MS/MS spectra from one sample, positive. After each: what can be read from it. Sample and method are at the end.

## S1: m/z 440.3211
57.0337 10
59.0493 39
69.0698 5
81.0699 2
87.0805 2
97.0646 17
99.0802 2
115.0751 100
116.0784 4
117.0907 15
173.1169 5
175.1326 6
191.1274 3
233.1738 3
Ion C21H46NO8+, likely [M+NH4]+ of C21H42O8; structure open. Retention 4.6 min.
Candidates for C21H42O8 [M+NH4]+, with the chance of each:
  CC(O)COC(C)COC(C)COC(C)COC(C)COC(C)COCC1CO1 (in silico) 10%
  CC(=O)COC(C)COC(C)COC(C)COC(C)COC(C)COC(C)CO (in silico) 3%
  something else 87%

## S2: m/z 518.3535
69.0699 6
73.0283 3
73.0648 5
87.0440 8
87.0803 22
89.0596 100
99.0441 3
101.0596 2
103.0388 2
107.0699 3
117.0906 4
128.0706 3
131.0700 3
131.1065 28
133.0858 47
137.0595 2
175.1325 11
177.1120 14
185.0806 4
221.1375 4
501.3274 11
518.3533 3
Ion C23H52NO11+, likely [M+NH4]+ of C23H48O11; structure open. Retention 3.9 min.
Candidates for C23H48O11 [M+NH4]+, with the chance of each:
  CCCOCCOCCOCCOCCOCCOCCOCCOCCOCCOCCO 22%
  CC(C)OCCOCCOCCOCCOCCOCCOCCOCCOCCOCCO 18%
  something else 60%

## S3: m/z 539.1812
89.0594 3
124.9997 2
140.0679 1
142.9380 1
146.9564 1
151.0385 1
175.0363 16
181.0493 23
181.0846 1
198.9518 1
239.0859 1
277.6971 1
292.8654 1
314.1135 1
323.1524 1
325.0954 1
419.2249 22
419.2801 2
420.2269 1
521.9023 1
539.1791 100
No annotation. Retention 2.7 min.

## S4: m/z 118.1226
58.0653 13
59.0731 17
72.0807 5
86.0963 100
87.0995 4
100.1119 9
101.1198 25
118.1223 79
The ion is C6H16NO+. Retention 0.4 min.

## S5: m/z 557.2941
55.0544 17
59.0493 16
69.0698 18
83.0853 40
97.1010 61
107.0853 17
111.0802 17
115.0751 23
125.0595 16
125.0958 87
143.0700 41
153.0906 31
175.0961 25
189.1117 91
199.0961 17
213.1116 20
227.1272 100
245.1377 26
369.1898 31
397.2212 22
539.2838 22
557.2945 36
The ion is C28H45O11+. Retention 5.4 min.

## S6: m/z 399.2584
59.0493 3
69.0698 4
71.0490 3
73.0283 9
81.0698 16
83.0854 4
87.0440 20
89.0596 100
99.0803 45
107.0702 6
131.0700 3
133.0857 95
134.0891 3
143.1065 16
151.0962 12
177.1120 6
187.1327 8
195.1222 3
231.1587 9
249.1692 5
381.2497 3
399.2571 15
Ion C18H39O9+, likely [M+H]+ of C18H38O9; structure open. Likely class: Organooxygen compounds. Retention 3.3 min.
Candidates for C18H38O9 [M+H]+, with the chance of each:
  CCC(CO)(COCCOCCOCCO)COCCOCCOCCO (in silico) 8%
  CCC(COCCOCCO)(COCCOCCO)COCCOCCO 5%
  something else 87%

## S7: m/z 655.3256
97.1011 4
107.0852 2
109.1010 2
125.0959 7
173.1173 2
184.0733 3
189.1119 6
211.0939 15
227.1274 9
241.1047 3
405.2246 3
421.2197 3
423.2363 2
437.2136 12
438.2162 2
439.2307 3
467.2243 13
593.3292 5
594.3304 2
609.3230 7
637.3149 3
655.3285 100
Formula only (level 4): C31H40F2N10O4, [M+H]+. Retention 5.5 min.

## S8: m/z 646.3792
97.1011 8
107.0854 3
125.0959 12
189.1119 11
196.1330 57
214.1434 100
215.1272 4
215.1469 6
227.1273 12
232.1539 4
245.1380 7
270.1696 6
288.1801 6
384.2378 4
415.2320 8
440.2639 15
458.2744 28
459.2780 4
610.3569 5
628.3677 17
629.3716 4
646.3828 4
The ion is C32H56NO12+. Retention 5.3 min.

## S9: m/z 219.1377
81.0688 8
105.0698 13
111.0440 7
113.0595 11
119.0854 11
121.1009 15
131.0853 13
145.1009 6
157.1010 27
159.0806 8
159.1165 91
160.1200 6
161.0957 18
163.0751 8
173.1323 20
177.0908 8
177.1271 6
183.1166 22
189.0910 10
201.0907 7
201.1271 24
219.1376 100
The ion is C14H19O2+. Possibly formed in the source. Retention 4.3 min.

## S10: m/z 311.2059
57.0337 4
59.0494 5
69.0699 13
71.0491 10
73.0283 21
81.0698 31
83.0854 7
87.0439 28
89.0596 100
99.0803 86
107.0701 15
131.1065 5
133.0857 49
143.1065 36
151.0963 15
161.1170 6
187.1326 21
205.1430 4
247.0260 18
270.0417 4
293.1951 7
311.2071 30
Ion C14H31O7+, likely [M+H]+ of C14H30O7; structure open. Retention 2.9 min.
Candidates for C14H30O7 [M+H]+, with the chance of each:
  CCC(CO)(COCCO)COCCOCCOCCO (in silico) 16%
  CCC(CO)(CO)COCCOCCOCCOCCO 7%
  something else 77%

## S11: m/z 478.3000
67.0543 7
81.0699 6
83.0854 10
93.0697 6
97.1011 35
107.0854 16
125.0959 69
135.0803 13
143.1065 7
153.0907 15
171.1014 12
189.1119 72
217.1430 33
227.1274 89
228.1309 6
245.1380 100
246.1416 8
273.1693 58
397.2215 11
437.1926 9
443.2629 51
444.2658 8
Ion C23H44NO9+, likely [M+NH4]+ of C23H40O9; structure open. Retention 5.7 min.
Candidates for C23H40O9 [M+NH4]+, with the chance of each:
  CCOC(=O)CCCCCCCC(=O)OCC(O)COC(=O)CCCCCCCC(=O)O (in silico) 8%
  CCOC(=O)CCCCCCCC(=O)OCC(CO)OC(=O)CCCCCCCC(=O)O (in silico) 6%
  CCOC(=O)CCCCCCCC(=O)OC(CO)COC(=O)CCCCCCCC(=O)O (in silico) 3%
  something else 83%

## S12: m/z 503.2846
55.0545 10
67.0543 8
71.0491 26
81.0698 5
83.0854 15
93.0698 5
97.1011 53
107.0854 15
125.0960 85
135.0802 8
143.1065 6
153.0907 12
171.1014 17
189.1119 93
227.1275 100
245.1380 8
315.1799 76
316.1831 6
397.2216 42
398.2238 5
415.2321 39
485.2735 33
The ion is C25H43O10+. Retention 5.9 min.

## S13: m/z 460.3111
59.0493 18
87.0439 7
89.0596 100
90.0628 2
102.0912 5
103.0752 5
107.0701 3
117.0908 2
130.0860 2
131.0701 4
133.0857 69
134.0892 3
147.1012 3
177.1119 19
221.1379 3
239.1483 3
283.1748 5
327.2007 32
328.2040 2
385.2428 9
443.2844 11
Ion C20H46NO10+, likely [M+NH4]+ of C20H42O10; structure open. Retention 3.3 min.
Candidates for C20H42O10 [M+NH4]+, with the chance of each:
  CC(O)COC(C)COCCOCCOCCOCCOCCOCCOCCO (in silico) 9%
  CC(CO)OCC(C)OCCOCCOCCOCCOCCOCCOCCO (in silico) 6%
  something else 85%

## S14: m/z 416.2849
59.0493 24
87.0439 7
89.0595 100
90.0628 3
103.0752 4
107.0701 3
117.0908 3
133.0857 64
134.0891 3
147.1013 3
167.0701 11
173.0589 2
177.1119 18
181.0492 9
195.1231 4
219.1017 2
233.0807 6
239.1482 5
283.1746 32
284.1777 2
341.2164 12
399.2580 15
Ion C18H42NO9+, likely [M+NH4]+ of C18H38O9; structure open. Retention 3.2 min.
Candidates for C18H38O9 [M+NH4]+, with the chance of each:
  CC(O)COC(C)COCCOCCOCCOCCOCCOCCO (in silico) 13%
  COCCOCCOCCOCCOCCOCCOCCOCCCO 5%
  COCCOCCOCCOCCOCCOCCOCCOCCOC 5%
  CC(CO)OCC(C)OCCOCCOCCOCCOCCOCCO (in silico) 3%
  something else 74%

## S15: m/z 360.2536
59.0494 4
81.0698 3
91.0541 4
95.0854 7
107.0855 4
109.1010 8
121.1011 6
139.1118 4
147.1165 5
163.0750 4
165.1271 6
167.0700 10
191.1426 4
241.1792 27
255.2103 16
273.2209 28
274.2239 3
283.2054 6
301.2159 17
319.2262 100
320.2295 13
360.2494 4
The ion is C22H34NO3+. Retention 4.3 min.

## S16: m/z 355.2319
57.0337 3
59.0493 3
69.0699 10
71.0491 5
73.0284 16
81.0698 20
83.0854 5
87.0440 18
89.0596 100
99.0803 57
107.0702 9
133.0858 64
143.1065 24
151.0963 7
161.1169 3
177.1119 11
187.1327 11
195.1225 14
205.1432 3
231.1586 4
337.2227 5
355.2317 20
Ion C16H35O8+, likely [M+H]+ of C16H34O8; structure open. Retention 3.1 min.
Candidates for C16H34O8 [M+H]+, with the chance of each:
  CCC(CO)(COCCOCCO)COCCOCCOCCO (in silico) 15%
  something else 85%

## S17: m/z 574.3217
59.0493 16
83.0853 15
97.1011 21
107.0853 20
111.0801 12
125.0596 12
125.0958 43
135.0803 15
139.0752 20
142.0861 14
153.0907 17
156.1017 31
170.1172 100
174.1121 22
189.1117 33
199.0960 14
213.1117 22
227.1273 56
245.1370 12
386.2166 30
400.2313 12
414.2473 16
Ion C28H48NO11+, likely [M+H]+ of C28H47NO11; structure open. Retention 5.1 min.

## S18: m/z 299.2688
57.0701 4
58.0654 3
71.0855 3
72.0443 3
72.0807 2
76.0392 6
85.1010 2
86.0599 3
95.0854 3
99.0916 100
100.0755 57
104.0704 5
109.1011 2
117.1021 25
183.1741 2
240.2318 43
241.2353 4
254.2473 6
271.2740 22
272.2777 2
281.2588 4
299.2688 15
Ion C17H35N2O2+, likely [M+H]+ of C17H34N2O2; structure open. Retention 6.0 min.
Candidates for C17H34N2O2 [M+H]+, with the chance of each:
  CCCCCCCCCCCC(=O)NCCCN(C)C=O (in silico) 8%
  CCCCCCCCCCCC(=O)NCCCCNC=O (in silico) 3%
  something else 89%

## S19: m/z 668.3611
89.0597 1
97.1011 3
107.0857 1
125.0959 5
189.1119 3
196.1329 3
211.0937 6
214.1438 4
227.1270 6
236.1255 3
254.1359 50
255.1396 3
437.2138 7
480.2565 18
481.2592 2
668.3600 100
Ion C32H55NNaO12+, likely [M+Na]+ of C32H55NO12; structure open. Another ion of the same compound would help confirm this. Retention 5.3 min.

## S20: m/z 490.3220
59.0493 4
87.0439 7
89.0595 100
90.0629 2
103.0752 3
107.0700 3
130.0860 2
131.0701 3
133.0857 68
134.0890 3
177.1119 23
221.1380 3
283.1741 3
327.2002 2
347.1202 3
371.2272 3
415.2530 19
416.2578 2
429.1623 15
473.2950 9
Ion C21H48NO11+, likely [M+NH4]+ of C21H44O11; structure open. Retention 3.2 min.
Candidates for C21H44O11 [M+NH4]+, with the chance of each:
  COCCOCCOCCOCCOCCOCCOCCOCCOCCOCCO 30%
  OCCOCCOCCOCCOCCCOCCOCCOCCOCCOCCO (in silico) 3%
  CC(O)COCCOCCOCCOCCOCCOCCOCCOCCOCCO 3%
  something else 64%

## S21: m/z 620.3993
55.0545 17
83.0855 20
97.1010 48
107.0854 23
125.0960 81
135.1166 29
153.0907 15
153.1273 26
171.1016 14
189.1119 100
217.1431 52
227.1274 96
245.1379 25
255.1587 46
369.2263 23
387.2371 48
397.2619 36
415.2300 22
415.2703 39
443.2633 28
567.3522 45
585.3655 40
Ion C31H58NO11+, likely [M+NH4]+ of C31H54O11; structure open. Retention 6.1 min.

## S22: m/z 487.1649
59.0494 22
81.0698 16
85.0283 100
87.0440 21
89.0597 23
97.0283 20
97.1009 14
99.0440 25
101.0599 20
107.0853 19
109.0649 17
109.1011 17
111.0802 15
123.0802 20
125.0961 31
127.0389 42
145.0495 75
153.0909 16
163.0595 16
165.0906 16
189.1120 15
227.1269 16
The ion is C18H31O15+. Retention 4.3 min.

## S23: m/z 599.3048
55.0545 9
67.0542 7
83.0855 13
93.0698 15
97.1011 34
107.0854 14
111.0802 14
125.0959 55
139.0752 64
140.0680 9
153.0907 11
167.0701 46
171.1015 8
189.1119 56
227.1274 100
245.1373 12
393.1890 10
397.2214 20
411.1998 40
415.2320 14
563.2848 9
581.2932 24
Ion C30H47O12+, likely [M+H]+ of C30H46O12; structure open. Retention 5.3 min.

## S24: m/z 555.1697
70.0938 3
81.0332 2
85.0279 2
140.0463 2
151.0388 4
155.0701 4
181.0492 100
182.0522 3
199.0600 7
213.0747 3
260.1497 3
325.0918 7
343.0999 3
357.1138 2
Ion C25H31O14+, likely [M+H]+ of C25H30O14; structure open. Retention 3.1 min.

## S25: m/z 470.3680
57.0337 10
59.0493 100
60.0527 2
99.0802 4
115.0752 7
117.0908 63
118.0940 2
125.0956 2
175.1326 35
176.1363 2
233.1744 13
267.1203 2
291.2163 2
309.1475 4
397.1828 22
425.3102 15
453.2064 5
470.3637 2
Ion C23H52NO8+, likely [M+NH4]+ of C23H48O8; structure open. Retention 4.5 min.
Candidates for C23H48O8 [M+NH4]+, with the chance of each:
  CCOCC(C)OCC(C)OCC(C)OCC(C)OCC(C)OCC(C)OCC(C)O 19%
  CCOC(C)COC(C)COC(C)COC(C)COC(C)COC(C)COC(C)CO 18%
  something else 63%

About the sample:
Source given for the study: built environment
Mass spectrometer: Q Exactive
Preparation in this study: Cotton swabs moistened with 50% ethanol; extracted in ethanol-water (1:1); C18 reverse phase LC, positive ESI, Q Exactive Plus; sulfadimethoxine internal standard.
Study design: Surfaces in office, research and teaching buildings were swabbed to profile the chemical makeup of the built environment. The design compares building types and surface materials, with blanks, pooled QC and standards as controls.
Extract: 50% ethanol
Surface location: garbage_can
Method: C18 positive ESI Q Exactive Plus
Material: metal surface swab
Setting: research building
Dataset: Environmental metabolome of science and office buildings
Tags: built environment
